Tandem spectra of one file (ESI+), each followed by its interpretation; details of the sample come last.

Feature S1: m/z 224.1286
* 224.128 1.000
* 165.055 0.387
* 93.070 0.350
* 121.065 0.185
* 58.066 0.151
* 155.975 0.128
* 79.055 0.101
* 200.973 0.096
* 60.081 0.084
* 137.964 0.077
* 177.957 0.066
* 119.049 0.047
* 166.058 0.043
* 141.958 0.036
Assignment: Composition C12H18NO3+; not identified further. Retention time: 2.2 min.
Peak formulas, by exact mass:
m/z 58.066 C3H8N+ (loss of C9H10O3)
m/z 60.081 C3H10N+ (loss of C9H8O3)
m/z 79.055 C6H7+ (loss of C6H11NO3)
m/z 93.070 C7H9+ (loss of C5H9NO3)
m/z 119.049 C8H7O+ (loss of C4H11NO2)
m/z 121.065 C8H9O+ (loss of C4H9NO2)
m/z 165.055 C9H9O3+ (loss of C3H9N)
m/z 224.128 precursor

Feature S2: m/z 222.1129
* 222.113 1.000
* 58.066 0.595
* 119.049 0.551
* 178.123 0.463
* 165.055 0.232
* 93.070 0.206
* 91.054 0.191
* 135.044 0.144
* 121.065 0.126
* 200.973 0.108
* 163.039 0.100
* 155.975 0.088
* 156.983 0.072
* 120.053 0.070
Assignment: Composition C12H16NO3+; not identified further. Retention time: 1.9 min.
Peak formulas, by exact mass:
m/z 58.066 C3H8N+ (loss of C9H8O3)
m/z 91.054 C7H7+ (loss of C5H9NO3)
m/z 93.070 C7H9+ (loss of C5H7NO3)
m/z 119.049 C8H7O+ (loss of C4H9NO2)
m/z 121.065 C8H9O+ (loss of C4H7NO2)
m/z 135.044 C8H7O2+ (loss of C4H9NO)
m/z 163.039 C9H7O3+ (loss of C3H9N)
m/z 165.055 C9H9O3+ (loss of C3H7N)
m/z 178.123 C11H16NO+ (loss of CO2)
m/z 222.113 precursor

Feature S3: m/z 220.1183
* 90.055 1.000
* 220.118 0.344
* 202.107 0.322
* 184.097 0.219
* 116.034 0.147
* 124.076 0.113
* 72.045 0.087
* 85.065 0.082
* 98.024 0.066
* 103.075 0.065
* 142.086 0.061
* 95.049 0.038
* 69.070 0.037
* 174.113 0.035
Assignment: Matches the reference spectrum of pantothenic acid. Formula C9H17NO5, ion [M+H]+, structure CC(C)(CO)C(O)C(=O)NCCC(=O)O. Belongs to Organooxygen compounds. Retention time: 0.4 min.
Peak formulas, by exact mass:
m/z 69.070 C5H9+ (loss of C4H9NO5)
m/z 72.045 C3H6NO+ (loss of C6H12O4)
m/z 85.065 C5H9O+ (loss of C4H9NO4)
m/z 90.055 C3H8NO2+ (loss of C6H10O3)
m/z 95.049 C6H7O+ (loss of C3H11NO4)
m/z 98.024 C4H4NO2+ (loss of C5H14O3)
m/z 103.075 C5H11O2+ (*C(O)C(C)(C)CO)
m/z 116.034 C4H6NO3+ (*C(=O)NCCC(=O)O)
m/z 124.076 C7H10NO+ (loss of C2H8O4)
m/z 142.086 C7H12NO2+ (loss of C2H6O3)
m/z 174.113 C8H16NO3+ (loss of CH2O2)
m/z 184.097 C9H14NO3+ (loss of 2 H2O)
m/z 202.107 C9H16NO4+ (loss of H2O)
m/z 220.118 precursor

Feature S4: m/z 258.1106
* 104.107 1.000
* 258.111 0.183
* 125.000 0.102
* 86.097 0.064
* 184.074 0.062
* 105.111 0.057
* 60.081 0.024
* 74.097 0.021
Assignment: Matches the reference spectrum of Glycero-3-phosphocholine. Formula C8H21NO6P, ion [M]+, structure C[N+](C)(C)CCOP(=O)(O)OCC(O)CO. Belongs to Lipids and lipid-like molecules > Glycerophospholipids. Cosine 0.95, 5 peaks. Retention time: 1.6 min.
Peak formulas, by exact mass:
m/z 60.081 C3H10N+ (loss of C5H11O6P)
m/z 86.097 C5H12N+ (loss of C3H9O6P)
m/z 104.107 C5H14NO+ (loss of C3H7O5P)
m/z 125.000 C2H6O4P+ (loss of C6H15NO2)
m/z 184.074 C5H15NO4P+ (loss of C3H6O2)
m/z 258.111 precursor

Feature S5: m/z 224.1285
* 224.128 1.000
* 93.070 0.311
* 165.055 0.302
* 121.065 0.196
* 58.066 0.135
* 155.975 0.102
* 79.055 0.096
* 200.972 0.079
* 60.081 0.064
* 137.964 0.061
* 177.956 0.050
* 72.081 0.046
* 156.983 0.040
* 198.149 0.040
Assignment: Composition C12H18NO3+; not identified further. Retention time: 2.8 min.
Peak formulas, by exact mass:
m/z 58.066 C3H8N+ (loss of C9H10O3)
m/z 60.081 C3H10N+ (loss of C9H8O3)
m/z 72.081 C4H10N+ (loss of C8H8O3)
m/z 79.055 C6H7+ (loss of C6H11NO3)
m/z 93.070 C7H9+ (loss of C5H9NO3)
m/z 121.065 C8H9O+ (loss of C4H9NO2)
m/z 165.055 C9H9O3+ (loss of C3H9N)
m/z 224.128 precursor

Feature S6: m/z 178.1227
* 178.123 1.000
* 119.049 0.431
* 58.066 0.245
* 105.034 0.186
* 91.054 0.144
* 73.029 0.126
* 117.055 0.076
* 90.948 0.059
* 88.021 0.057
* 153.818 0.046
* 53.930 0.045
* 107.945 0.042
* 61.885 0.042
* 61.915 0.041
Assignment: Composition C11H16NO+; not identified further. Retention time: 2.4 min.
Peak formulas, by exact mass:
m/z 58.066 C3H8N+ (loss of C8H8O)
m/z 91.054 C7H7+ (loss of C4H9NO)
m/z 105.034 C7H5O+ (loss of C4H11N)
m/z 119.049 C8H7O+ (loss of C3H9N)
m/z 178.123 precursor
Candidates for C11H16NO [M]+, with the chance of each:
32% trimethyl(phenacyl)azanium, C[N+](C)(C)CC(=O)c1ccccc1
68% other

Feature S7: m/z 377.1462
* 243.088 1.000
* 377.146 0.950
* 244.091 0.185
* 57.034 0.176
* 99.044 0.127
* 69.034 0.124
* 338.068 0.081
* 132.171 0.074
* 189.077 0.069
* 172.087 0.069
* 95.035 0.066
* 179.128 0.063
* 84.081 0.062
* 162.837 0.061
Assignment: [M+H]+ of C17H20N4O6. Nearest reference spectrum Riboflavin, Cc1cc2nc3c(=O)[nH]c(=O)nc-3n(CC(O)C(O)C(O)CO)c2cc1C; the fit is partial, so an isomer is as likely. Compound class: Organoheterocyclic compounds / Pteridines and derivatives. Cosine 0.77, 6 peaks. Retention time: 2.3 min.
Peak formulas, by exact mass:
m/z 57.034 C3H5O+
m/z 69.034 C4H5O+
m/z 99.044 C5H7O2+
m/z 172.087 C10H10N3+
m/z 243.088 C12H11N4O2+ (loss of C5H10O4)
m/z 377.146 precursor

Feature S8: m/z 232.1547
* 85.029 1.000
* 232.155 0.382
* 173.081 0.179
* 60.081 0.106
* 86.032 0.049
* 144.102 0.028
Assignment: Lipid CAR 4:0 (C11H21NO4, [M+H]+), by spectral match. Belongs to acylcarnitine. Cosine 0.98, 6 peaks. Retention time: 0.4 min.
Peak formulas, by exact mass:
m/z 60.081 C3H10N+ (loss of C8H12O4)
m/z 85.029 C4H5O2+ (loss of C7H17NO2)
m/z 144.102 C7H14NO2+ (loss of C4H8O2)
m/z 173.081 C8H13O4+ (loss of C3H9N)
m/z 232.155 precursor

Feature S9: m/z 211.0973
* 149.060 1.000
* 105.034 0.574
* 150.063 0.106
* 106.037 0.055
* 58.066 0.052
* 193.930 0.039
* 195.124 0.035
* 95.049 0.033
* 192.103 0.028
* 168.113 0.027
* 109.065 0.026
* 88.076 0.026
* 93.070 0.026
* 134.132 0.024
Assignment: C11H15O4+; most likely C11H14O4 as [M+H]+. No structure assigned. Likely class: Benzene and substituted derivatives. Retention time: 0.7 min.
Peak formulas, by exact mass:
m/z 105.034 C7H5O+ (loss of C4H10O3)
m/z 149.060 C9H9O2+ (loss of C2H6O2)
Candidates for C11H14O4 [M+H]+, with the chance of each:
56% 2-(2-Hydroxyethoxy)ethyl benzoate, O=C(OCCOCCO)c1ccccc1
44% other

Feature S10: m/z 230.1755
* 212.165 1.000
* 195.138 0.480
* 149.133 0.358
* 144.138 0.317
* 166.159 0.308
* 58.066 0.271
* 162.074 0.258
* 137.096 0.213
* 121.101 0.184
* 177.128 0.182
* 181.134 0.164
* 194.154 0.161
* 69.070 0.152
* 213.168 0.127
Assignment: Composition C12H24NO3+; not identified further. Retention time: 3.4 min.
Peak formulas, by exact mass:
m/z 58.066 C3H8N+ (loss of C9H16O3)
m/z 69.070 C5H9+ (loss of C7H15NO3)
m/z 121.101 C9H13+ (loss of C3H11NO3)
m/z 137.096 C9H13O+ (loss of C3H11NO2)
m/z 144.138 C8H18NO+ (loss of C4H6O2)
m/z 149.133 C11H17+ (loss of CH7NO3)
m/z 166.159 C11H20N+ (loss of CH2O2 + H2O)
m/z 177.128 C12H17O+ (loss of 2 H2O + NH3)
m/z 194.154 C12H20NO+ (loss of 2 H2O)
m/z 195.138 C12H19O2+ (loss of H2O + NH3)
m/z 212.165 C12H22NO2+ (loss of H2O)

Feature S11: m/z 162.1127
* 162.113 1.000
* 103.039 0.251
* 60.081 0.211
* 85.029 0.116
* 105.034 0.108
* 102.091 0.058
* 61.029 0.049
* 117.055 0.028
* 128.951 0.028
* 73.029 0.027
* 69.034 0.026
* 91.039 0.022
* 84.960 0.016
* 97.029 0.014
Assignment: Composition C7H16NO3+; not identified further. Retention time: 0.4 min.
Peak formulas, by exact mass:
m/z 60.081 C3H10N+ (loss of C4H6O3)
m/z 61.029 C2H5O2+ (loss of C5H11NO)
m/z 69.034 C4H5O+ (loss of C3H11NO2)
m/z 73.029 C3H5O2+ (loss of C4H11NO)
m/z 85.029 C4H5O2+ (loss of C3H11NO)
m/z 91.039 C3H7O3+ (loss of C4H9N)
m/z 102.091 C5H12NO+ (loss of C2H4O2)
m/z 103.039 C4H7O3+ (loss of C3H9N)
m/z 117.055 C5H9O3+ (loss of C2H7N)
m/z 162.113 precursor

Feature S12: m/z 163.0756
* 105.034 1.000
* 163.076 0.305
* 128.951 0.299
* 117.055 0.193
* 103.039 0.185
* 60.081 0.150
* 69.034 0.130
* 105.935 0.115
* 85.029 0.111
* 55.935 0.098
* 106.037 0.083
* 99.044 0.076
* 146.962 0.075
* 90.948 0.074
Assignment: Composition C10H11O2+; not identified further. May be an in-source fragment. Retention time: 0.9 min.
Peak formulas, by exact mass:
m/z 69.034 C4H5O+ (loss of C6H6O)
m/z 85.029 C4H5O2+ (loss of C6H6)
m/z 99.044 C5H7O2+ (loss of C5H4)
m/z 105.034 C7H5O+ (loss of C3H6O)
m/z 163.076 precursor

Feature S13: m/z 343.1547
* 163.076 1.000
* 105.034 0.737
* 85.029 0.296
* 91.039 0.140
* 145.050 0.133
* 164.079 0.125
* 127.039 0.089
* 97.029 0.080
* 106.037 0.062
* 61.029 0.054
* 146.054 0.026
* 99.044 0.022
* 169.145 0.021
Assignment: Composition C20H23O5+; not identified further. Likely class: Benzene and substituted derivatives. Retention time: 1.2 min.
Peak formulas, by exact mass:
m/z 61.029 C2H5O2+
m/z 85.029 C4H5O2+
m/z 91.039 C3H7O3+
m/z 97.029 C5H5O2+
m/z 105.034 C7H5O+
m/z 127.039 C6H7O3+
m/z 145.050 C6H9O4+ (loss of C14H14O)
m/z 163.076 C10H11O2+ (loss of C10H12O3)

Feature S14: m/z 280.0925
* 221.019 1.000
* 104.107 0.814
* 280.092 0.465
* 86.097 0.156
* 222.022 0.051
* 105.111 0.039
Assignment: Best structure, with high confidence: Glycero-3-phosphocholine, C[N+](C)(C)CCOP(=O)([O-])OCC(O)CO (C8H20NO6P, [M+Na]+). Likely class: Glycerophospholipids. Retention time: 0.5 min.
Peak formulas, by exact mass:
m/z 86.097 C5H12N+ (loss of C3H8NaO6P)
m/z 104.107 C5H14NO+ choline
m/z 221.019 C5H11NaO6P+ (*CCOP(=O)([O-])OCC(O)CO)
m/z 280.092 precursor
Candidates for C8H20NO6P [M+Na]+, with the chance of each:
98% Glycero-3-phosphocholine, C[N+](C)(C)CCOP(=O)([O-])OCC(O)CO
2% other

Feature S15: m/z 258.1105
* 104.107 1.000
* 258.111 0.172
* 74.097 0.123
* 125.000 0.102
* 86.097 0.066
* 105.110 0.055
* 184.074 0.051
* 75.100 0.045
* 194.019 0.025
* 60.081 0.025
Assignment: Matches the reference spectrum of Glycero-3-phosphocholine. Formula C8H21NO6P, ion [M]+, structure C[N+](C)(C)CCOP(=O)(O)OCC(O)CO. Belongs to Glycerophospholipids. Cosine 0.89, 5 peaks. Retention time: 2.3 min.
Peak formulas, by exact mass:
m/z 60.081 C3H10N+ (loss of C5H11O6P)
m/z 86.097 C5H12N+ (loss of C3H9O6P)
m/z 104.107 C5H14NO+ (loss of C3H7O5P)
m/z 125.000 C2H6O4P+ (loss of C6H15NO2)
m/z 184.074 C5H15NO4P+ (loss of C3H6O2)
m/z 258.111 precursor

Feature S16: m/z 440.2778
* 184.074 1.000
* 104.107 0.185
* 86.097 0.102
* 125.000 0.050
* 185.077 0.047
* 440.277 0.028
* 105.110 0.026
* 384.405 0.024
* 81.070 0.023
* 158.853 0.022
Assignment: Level 3: LPC 12:0 | C20H42NO7P | [M+H]+. Retention time: 3.8 min.
Peak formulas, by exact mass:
m/z 86.097 C5H12N+
m/z 104.107 C5H14NO+
m/z 125.000 C2H6O4P+
m/z 184.074 C5H15NO4P+
m/z 440.277 precursor

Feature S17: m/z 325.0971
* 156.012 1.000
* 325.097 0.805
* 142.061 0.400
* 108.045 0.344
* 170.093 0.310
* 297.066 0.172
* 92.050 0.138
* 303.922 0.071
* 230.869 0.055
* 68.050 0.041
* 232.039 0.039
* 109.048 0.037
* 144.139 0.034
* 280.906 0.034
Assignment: C13H17N4O4S+; most likely C13H16N4O4S as [M+H]+. No structure assigned. Likely class: Benzene and substituted derivatives. Retention time: 3.5 min.
Peak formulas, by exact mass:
m/z 68.050 C4H6N+
m/z 92.050 C6H6N+
m/z 108.045 C6H6NO+
m/z 142.061 C5H8N3O2+ (loss of C8H9NO2S)
m/z 156.012 C6H6NO2S+ (loss of C7H11N3O2)
m/z 170.093 C7H12N3O2+ (loss of C6H5NO2S)
m/z 297.066 C11H13N4O4S+ (loss of C2H4)
m/z 325.097 precursor
Candidates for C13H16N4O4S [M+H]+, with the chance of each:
9% CCOc1nc(NS(=O)(=O)c2ccc(N)cc2)cc(OC)n1 (in silico)
5% CCOc1cc(NS(=O)(=O)c2ccc(N)cc2)nc(OC)n1 (in silico)
3% CCOc1cc(OC)nc(NS(=O)(=O)c2ccc(N)cc2)n1 (in silico)
83% other

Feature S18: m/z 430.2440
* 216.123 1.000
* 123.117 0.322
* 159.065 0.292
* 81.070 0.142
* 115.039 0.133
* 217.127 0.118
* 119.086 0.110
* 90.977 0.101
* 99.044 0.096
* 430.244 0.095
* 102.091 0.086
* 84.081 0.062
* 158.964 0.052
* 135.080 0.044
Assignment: C21H36NO8+; most likely C21H35NO8 as [M+H]+. No structure assigned. Likely class: Carboxylic acids and derivatives. Retention time: 2.7 min.
Peak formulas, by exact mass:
m/z 81.070 C6H9+
m/z 84.081 C5H10N+
m/z 99.044 C5H7O2+
m/z 102.091 C5H12NO+
m/z 115.039 C5H7O3+
m/z 119.086 C9H11+
m/z 123.117 C9H15+
m/z 135.080 C9H11O+
m/z 159.065 C7H11O4+
m/z 216.123 C10H18NO4+
m/z 430.244 precursor
Candidates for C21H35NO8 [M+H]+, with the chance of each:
57% COC(=O)CCC(=O)OCCN1C(C)(C)CC(OC(=O)CCC(=O)OC)CC1(C)C
43% other

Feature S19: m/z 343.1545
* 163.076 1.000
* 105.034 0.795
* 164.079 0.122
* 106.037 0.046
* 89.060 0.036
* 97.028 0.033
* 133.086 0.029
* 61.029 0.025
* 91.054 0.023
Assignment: Composition C20H23O5+; not identified further. Likely class: Benzene and substituted derivatives. Retention time: 2.7 min.
Peak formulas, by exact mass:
m/z 105.034 C7H5O+
m/z 163.076 C10H11O2+ (loss of C10H12O3)

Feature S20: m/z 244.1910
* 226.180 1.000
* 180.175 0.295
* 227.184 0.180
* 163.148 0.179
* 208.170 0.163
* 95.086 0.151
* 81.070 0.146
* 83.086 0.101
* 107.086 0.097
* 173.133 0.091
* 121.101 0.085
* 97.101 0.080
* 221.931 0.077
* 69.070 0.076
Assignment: C13H26NO3+; most likely C13H25NO3 as [M+H]+. No structure assigned. Likely class: Fatty Acyls. Retention time: 3.6 min.
Peak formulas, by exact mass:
m/z 69.070 C5H9+ (loss of C8H17NO3)
m/z 81.070 C6H9+ (loss of C7H17NO3)
m/z 83.086 C6H11+ (loss of C7H15NO3)
m/z 95.086 C7H11+ (loss of C6H15NO3)
m/z 97.101 C7H13+ (loss of C6H13NO3)
m/z 107.086 C8H11+ (loss of C5H15NO3)
m/z 121.101 C9H13+ (loss of C4H13NO3)
m/z 163.148 C12H19+ (loss of CH7NO3)
m/z 173.133 C13H17+ (loss of H9NO3)
m/z 180.175 C12H22N+ (loss of CH2O2 + H2O)
m/z 208.170 C13H22NO+ (loss of 2 H2O)
m/z 226.180 C13H24NO2+ (loss of H2O)
Candidates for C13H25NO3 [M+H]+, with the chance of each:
21% 13-amino-13-oxotridecanoic acid, NC(=O)CCCCCCCCCCCC(=O)O (in silico)
79% other

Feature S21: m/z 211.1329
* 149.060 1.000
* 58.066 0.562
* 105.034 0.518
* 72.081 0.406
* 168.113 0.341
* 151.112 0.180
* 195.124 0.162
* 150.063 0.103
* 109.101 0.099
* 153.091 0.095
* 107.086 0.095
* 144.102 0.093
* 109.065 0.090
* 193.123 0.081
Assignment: Composition C12H19O3+; not identified further. Retention time: 0.8 min.
Peak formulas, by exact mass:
m/z 105.034 C7H5O+ (loss of C5H14O2)
m/z 107.086 C8H11+ (loss of C4H8O3)
m/z 109.065 C7H9O+ (loss of C5H10O2)
m/z 109.101 C8H13+ (loss of C4H6O3)
m/z 149.060 C9H9O2+ (loss of C3H10O)
m/z 151.112 C10H15O+ (loss of C2H4O2)
m/z 153.091 C9H13O2+ (loss of C3H6O)
m/z 193.123 C12H17O2+ (loss of H2O)

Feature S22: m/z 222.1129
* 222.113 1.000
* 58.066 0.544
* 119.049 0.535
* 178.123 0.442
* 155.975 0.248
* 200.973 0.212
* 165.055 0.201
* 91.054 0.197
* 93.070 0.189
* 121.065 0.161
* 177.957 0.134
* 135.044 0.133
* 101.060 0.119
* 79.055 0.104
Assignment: Composition C12H16NO3+; not identified further. Retention time: 0.7 min.
Peak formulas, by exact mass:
m/z 58.066 C3H8N+ (loss of C9H8O3)
m/z 79.055 C6H7+ (loss of C6H9NO3)
m/z 91.054 C7H7+ (loss of C5H9NO3)
m/z 93.070 C7H9+ (loss of C5H7NO3)
m/z 101.060 C5H9O2+ (loss of C7H7NO)
m/z 119.049 C8H7O+ (loss of C4H9NO2)
m/z 121.065 C8H9O+ (loss of C4H7NO2)
m/z 135.044 C8H7O2+ (loss of C4H9NO)
m/z 165.055 C9H9O3+ (loss of C3H7N)
m/z 178.123 C11H16NO+ (loss of CO2)
m/z 222.113 precursor

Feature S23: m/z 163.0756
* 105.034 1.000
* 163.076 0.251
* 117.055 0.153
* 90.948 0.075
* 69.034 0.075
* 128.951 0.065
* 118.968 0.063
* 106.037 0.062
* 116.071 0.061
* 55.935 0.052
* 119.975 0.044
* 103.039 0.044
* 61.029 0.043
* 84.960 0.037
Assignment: Composition C10H11O2+; not identified further. May be an in-source fragment. Retention time: 1.6 min.
Peak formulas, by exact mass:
m/z 61.029 C2H5O2+ (loss of C8H6)
m/z 69.034 C4H5O+ (loss of C6H6O)
m/z 105.034 C7H5O+ (loss of C3H6O)
m/z 163.076 precursor

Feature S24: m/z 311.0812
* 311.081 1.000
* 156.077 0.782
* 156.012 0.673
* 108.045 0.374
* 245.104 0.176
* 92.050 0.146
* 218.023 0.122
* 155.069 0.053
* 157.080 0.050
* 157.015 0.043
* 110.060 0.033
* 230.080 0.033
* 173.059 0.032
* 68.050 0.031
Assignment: [M+H]+, C12H14N4O4S, O(C)c1nc(NS(=O)(=O)c2ccc(N)cc2)cc(OC)n1, Sulfadimethoxine [level 2] The spectrum does not separate it from Sulfadoxine (COc1ncnc(NS(=O)(=O)c2ccc(N)cc2)c1OC). Belongs to Benzenoids / Benzene and substituted derivatives. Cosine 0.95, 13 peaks. Retention time: 1.0 min.
Peak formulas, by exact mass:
m/z 92.050 C6H6N+
m/z 108.045 C6H6NO+
m/z 110.060 C6H8NO+
m/z 156.012 C6H6NO2S+ (loss of C6H9N3O2)
m/z 156.077 C6H10N3O2+ (loss of C6H5NO2S)
m/z 218.023 C6H8N3O4S+ (loss of C6H7N)
m/z 245.104 C12H13N4O2+ (loss of H2O2S)
m/z 311.081 precursor

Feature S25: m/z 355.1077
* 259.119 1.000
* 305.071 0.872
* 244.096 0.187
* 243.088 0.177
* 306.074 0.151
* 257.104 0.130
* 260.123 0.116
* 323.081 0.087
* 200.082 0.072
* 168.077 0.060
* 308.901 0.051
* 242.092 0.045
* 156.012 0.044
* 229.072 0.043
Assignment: C14H19N4O5S+; most likely C14H18N4O5S as [M+H]+. No structure assigned. Retention time: 3.6 min.
Peak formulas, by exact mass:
m/z 156.012 C6H6NO2S+ (loss of C8H13N3O3)
m/z 168.077 C7H10N3O2+ (loss of C7H9NO3S)
m/z 200.082 C11H10N3O+ (loss of C3H9NO4S)
m/z 229.072 C11H9N4O2+ (loss of C3H10O3S)
m/z 242.092 C13H12N3O2+ (loss of CH7NO3S)
m/z 243.088 C12H11N4O2+ (loss of C2H8O3S)
m/z 244.096 C12H12N4O2+•
m/z 257.104 C13H13N4O2+ (loss of CH6O3S)
m/z 259.119 C13H15N4O2+ (loss of CH4O3S)
m/z 305.071 C13H13N4O3S+ (loss of CH6O2)
m/z 323.081 C13H15N4O4S+ (loss of CH4O)

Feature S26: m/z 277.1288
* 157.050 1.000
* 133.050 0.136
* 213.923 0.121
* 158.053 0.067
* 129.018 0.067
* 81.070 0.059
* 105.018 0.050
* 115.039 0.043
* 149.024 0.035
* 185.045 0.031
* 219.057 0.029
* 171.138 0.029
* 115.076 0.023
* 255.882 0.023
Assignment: Best structure, with high confidence: Triethyl citrate, CCOC(=O)CC(O)(CC(=O)OCC)C(=O)OCC (C12H20O7, [M+H]+). Likely class: Carboxylic acids and derivatives. Retention time: 3.5 min.
Peak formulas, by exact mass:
m/z 81.070 C6H9+ (loss of C6H12O7)
m/z 105.018 C3H5O4+ (loss of C9H16O3)
m/z 115.039 C5H7O3+ (loss of C7H14O4)
m/z 129.018 C5H5O4+ (loss of C7H16O3)
m/z 133.050 C5H9O4+ (loss of C7H12O3)
m/z 157.050 C7H9O4+ (loss of C5H12O3)
Candidates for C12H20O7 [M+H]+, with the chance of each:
91% Triethyl citrate, CCOC(=O)CC(O)(CC(=O)OCC)C(=O)OCC
9% other

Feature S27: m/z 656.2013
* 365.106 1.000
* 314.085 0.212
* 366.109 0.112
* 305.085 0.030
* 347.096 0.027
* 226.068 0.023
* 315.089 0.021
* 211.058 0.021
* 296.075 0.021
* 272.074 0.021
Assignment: Glycan 3'-Sialyllactose, CC(=O)NC1C(O)CC(OC2C(O)C(CO)OC(OC3C(CO)OC(O)C(O)C3O)C2O)(C(=O)O)OC1C(O)C(O)CO or a close isomer (C23H39NO19, [M+Na]+). Likely class: Organooxygen compounds. Retention time: 0.3 min.
Peak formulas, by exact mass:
m/z 314.085 C11H17NNaO8+
m/z 365.106 C12H22NaO11+
Candidates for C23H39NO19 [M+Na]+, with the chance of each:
5% Glycan 3'-Sialyllactose, CC(=O)NC1C(O)CC(OC2C(O)C(CO)OC(OC3C(CO)OC(O)C(O)C3O)C2O)(C(=O)O)OC1C(O)C(O)CO
5% CC(=O)NC1C(O)CC(OCC2OC(OC(C(O)CO)C(O)C(O)C=O)C(O)C(O)C2O)(C(=O)O)OC1C(O)C(O)CO
4% CC(=O)NC1C(O)CC(OC2C(CO)OC(OC3C(CO)OC(O)C(O)C3O)C(O)C2O)(C(=O)O)OC1C(O)C(O)CO
3% CC(=O)NC1C(O)CC(OC2C(O)C(CO)OC(OCC3OC(O)C(O)C(O)C3O)C2O)(C(=O)O)OC1C(O)C(O)CO
83% other

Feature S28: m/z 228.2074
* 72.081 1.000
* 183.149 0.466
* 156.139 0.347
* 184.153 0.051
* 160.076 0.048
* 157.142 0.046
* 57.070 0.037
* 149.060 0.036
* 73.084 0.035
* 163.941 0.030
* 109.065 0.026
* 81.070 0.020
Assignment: Composition C12H26N3O+; not identified further. Retention time: 2.9 min.
Peak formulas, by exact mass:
m/z 72.081 C4H10N+ (loss of C8H16N2O)
m/z 156.139 C9H18NO+ (loss of C3H8N2)
m/z 183.149 C10H19N2O+ (loss of C2H7N)

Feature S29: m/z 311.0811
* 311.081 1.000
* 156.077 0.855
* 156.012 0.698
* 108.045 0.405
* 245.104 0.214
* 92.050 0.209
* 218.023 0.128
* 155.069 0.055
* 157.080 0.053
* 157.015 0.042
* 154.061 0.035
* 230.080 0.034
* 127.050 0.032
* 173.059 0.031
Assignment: [M+H]+ of Sulfadimethoxine (C12H14N4O4S); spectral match. COc1cc(NS(=O)(=O)c2ccc(N)cc2)nc(OC)n1 Ambiguous: Sulfadoxine (COc1ncnc(NS(=O)(=O)c2ccc(N)cc2)c1OC) fits too. Belongs to Benzene and substituted derivatives. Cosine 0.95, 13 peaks. Retention time: 0.2 min.
Peak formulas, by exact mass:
m/z 92.050 C6H6N+
m/z 108.045 C6H6NO+
m/z 127.050 C5H7N2O2+ (loss of C7H8N2O2S)
m/z 154.061 C6H8N3O2+ (loss of C6H7NO2S)
m/z 156.012 C6H6NO2S+ (loss of C6H9N3O2)
m/z 156.077 C6H10N3O2+ (loss of C6H5NO2S)
m/z 218.023 C6H8N3O4S+ (loss of C6H7N)
m/z 245.104 C12H13N4O2+ (loss of H2O2S)
m/z 311.081 precursor

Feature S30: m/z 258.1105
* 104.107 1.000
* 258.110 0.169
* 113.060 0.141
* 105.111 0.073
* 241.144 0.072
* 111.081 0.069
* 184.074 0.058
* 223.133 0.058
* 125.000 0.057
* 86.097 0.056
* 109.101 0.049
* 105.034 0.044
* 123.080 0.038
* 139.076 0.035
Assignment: Composition C8H21NO6P+; not identified further. Likely class: Glycerophospholipids. Retention time: 3.3 min.
Peak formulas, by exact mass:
m/z 86.097 C5H12N+ (loss of C3H9O6P)
m/z 104.107 C5H14NO+ (loss of C3H7O5P)
m/z 105.034 C7H5O+ (loss of CH16NO5P)
m/z 109.101 C8H13+ (loss of H8NO6P)
m/z 111.081 C7H11O+ (loss of CH10NO5P)
m/z 113.060 C6H9O2+ (loss of C2H12NO4P)
m/z 125.000 C2H6O4P+ (loss of C6H15NO2)
m/z 184.074 C5H15NO4P+ (loss of C3H6O2)
m/z 258.110 precursor

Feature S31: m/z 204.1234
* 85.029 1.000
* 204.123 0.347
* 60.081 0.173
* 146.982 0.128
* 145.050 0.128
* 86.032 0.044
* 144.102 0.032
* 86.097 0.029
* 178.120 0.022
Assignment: Acetylcarnitine, C9H18NO4, [M]+, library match (level 2). SMILES CC(=O)OC(CC(=O)O)C[N+](C)(C)C Lipid shorthand: CAR 2:0. (Fatty Acyls). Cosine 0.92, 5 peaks. Retention time: 0.3 min.
Peak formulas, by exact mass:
m/z 60.081 C3H10N+ protonated trimethylamine
m/z 85.029 C4H5O2+ acylcarnitine marker
m/z 144.102 C7H14NO2+ (loss of C2H4O2)
m/z 145.050 C6H9O4+ (*CC(CC(=O)O)OC(C)=O)
m/z 204.123 precursor

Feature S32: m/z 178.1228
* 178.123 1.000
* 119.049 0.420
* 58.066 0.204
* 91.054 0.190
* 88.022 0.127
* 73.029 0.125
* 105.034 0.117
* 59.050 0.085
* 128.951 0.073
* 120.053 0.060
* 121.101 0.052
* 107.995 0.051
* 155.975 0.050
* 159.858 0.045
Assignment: Composition C11H16NO+; not identified further. Retention time: 3.0 min.
Peak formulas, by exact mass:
m/z 58.066 C3H8N+ (loss of C8H8O)
m/z 59.050 C3H7O+ (loss of C8H9N)
m/z 91.054 C7H7+ (loss of C4H9NO)
m/z 105.034 C7H5O+ (loss of C4H11N)
m/z 119.049 C8H7O+ (loss of C3H9N)
m/z 121.101 C9H13+ (loss of C2H3NO)
m/z 178.123 precursor
Candidates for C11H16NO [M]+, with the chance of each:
22% trimethyl(phenacyl)azanium, C[N+](C)(C)CC(=O)c1ccccc1
14% (2-formylphenyl)methyl-trimethylazanium, C[N+](C)(C)Cc1ccccc1C=O
10% (3-formylphenyl)methyl-trimethylazanium, C[N+](C)(C)Cc1cccc(C=O)c1
3% (4-formylphenyl)methyl-trimethylazanium, C[N+](C)(C)Cc1ccc(C=O)cc1
51% other

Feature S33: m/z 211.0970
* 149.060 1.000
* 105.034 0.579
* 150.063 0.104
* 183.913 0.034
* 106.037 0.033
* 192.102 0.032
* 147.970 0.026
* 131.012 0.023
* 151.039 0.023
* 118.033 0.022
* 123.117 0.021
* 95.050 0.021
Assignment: C11H15O4+; most likely C11H14O4 as [M+H]+. No structure assigned. Likely class: Benzene and substituted derivatives. Retention time: 0.2 min.
Peak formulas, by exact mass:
m/z 105.034 C7H5O+ (loss of C4H10O3)
m/z 149.060 C9H9O2+ (loss of C2H6O2)
Candidates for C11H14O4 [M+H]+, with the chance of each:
57% 2-(2-Hydroxyethoxy)ethyl benzoate, O=C(OCCOCCO)c1ccccc1
43% other

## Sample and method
Organism or sample type: Mus musculus
Acquired on: Q Exactive
Method: C18 positive mode DDA Q Exactive
Data set: Maternal Infant Mouse Antibiotics
Keywords: antibiotics, milk
